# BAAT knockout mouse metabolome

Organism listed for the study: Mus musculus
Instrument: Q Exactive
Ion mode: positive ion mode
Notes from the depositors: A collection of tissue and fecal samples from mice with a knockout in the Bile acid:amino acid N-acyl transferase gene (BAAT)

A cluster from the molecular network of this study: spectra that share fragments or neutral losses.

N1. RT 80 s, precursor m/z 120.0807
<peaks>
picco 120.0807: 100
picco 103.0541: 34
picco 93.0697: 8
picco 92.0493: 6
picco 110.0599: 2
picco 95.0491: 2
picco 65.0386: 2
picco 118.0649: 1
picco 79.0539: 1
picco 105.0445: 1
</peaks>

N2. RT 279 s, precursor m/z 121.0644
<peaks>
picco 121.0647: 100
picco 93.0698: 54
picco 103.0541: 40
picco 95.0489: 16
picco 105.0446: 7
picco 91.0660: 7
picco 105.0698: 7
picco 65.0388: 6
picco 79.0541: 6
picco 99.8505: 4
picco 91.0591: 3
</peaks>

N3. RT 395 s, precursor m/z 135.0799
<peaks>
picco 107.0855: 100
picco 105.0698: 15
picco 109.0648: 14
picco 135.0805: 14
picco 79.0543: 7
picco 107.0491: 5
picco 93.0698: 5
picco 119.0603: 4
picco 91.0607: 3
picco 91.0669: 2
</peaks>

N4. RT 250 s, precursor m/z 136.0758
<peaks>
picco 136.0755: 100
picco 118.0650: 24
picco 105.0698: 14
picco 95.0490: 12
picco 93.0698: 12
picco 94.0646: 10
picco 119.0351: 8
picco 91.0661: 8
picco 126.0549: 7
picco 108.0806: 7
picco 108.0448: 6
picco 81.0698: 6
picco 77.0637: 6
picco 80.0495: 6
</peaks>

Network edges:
N1 to N2: +0.9837, +O -HN
N2 to N3: +14.0155, +CH2
N2 to N4: +15.0114, +HN

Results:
N1: Level 2: Phenylethanolamine | C8H11NO | [M+H-H2O]+ | NCC(O)c1ccccc1
N2: Composition C8H9O+; not identified further. May be an in-source fragment.
N3: Fragment formulas: 109.0648 C7H9O+, 107.0855 C8H11+, 105.0698 C8H9+. Composition C9H11O+; not identified further. Class: Benzene and substituted derivatives. Confidence 1.00.
N4: Composition C8H10NO+; not identified further. May be an in-source fragment.
